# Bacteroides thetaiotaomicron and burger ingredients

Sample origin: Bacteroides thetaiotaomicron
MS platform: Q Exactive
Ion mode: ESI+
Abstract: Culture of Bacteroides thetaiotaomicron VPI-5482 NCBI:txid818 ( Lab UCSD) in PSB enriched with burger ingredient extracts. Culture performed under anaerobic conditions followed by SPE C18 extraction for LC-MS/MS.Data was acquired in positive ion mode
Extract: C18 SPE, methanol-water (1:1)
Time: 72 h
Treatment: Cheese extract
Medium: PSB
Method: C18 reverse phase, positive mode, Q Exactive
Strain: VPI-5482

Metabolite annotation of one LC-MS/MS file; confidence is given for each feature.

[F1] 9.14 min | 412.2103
271.1907 100 C15H27O4+
71.0859 54 C5H11+
99.0806 44 C6H11O+
173.1182 3
142.1231 2
70.0656 1
286.1057 1
72.9345 1
ID: Composition C17H35NO8P+; not identified further. Class: Glycerophospholipids.

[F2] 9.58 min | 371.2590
353.2479 100 C24H33O2+ (H2O lost)
371.2589 55 C24H35O3+ precursor
335.2369 43 C24H31O+ (2 H2O lost)
317.2267 15 C24H29+ (3 H2O lost)
197.1326 12 C15H17+
157.1018 12 C12H13+
95.0858 12 C7H11+
209.1325 11 C16H17+
227.1434 9 C16H19O+
175.1124 8 C12H15O+
225.1634 8 C17H21+
253.1587 8 C18H21O+
311.2004 8 C21H27O2+ (C3H8O lost)
101.0599 7 C5H9O2+
ID: Composition C24H35O3+; not identified further. Class: Steroids and steroid derivatives.

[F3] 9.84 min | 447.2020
119.0857 100 C9H11+
106.0779 26 C8H10+•
151.0756 20 C9H11O2+
133.0650 15 C9H9O+
135.0807 7 C9H11O+
121.0648 5 C8H9O+
69.0340 5 C4H5O+
167.0707 5 C9H11O3+
91.0544 4 C7H7+
107.0856 3
105.0701 2
83.0494 2
129.0547 2
111.0442 2
ID: Ion C24H31O8+, likely [M+H]+ of C24H30O8; structure open.
Candidates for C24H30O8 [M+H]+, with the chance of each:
- COc1ccc(C2OC3COC(c4ccc(C)c(C)c4)OC3C(C(O)CO)O2)cc1OC (0.13)
- COc1ccc(C2OCC3OC(c4ccc(C)c(C)c4)OC(C(O)CO)C3O2)cc1OC (0.09)
- not listed (0.78)

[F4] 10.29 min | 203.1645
135.1169 100 C10H15+ (CH8O3 lost)
153.1275 66 C10H17O+ (CH6O2 lost)
69.0703 46 C5H9+
139.0699 23
130.0643 23
107.0859 22 C8H11+ (C3H12O3 lost)
97.0650 20 C6H9O+
93.0699 18 C7H9+
185.1536 13 C11H21O2+ (H2O lost)
95.0854 13 C7H11+
83.0857 12 C6H11+
79.0546 10 C6H7+
109.1012 9 C8H13+ (C3H10O3 lost)
57.0340 8 C3H5O+
ID: Ion C11H23O3+, likely [M+H]+ of C11H22O3; structure open. Class: Fatty Acyls.
Candidates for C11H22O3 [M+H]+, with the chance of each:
- methyl 10-hydroxydecanoate, COC(=O)CCCCCCCCCO (0.11)
- not listed (0.89)

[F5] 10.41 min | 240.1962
163.1483 100 C12H19+ (C2H7NO2 lost)
181.1588 71 C12H21O+ (C2H5NO lost)
83.0857 30 C6H11+
199.1694 27 C12H23O2+ (C2H3N lost)
107.0856 25 C8H11+
97.1013 24 C7H13+
81.0701 24 C6H9+
121.1012 18 C9H13+
69.0703 14 C5H9+
55.0548 14 C4H7+
95.0857 14 C7H11+
57.0704 13 C4H9+
97.0649 13 C6H9O+
125.0963 12 C8H13O+
ID: Ion formula probably C14H26NO2+.
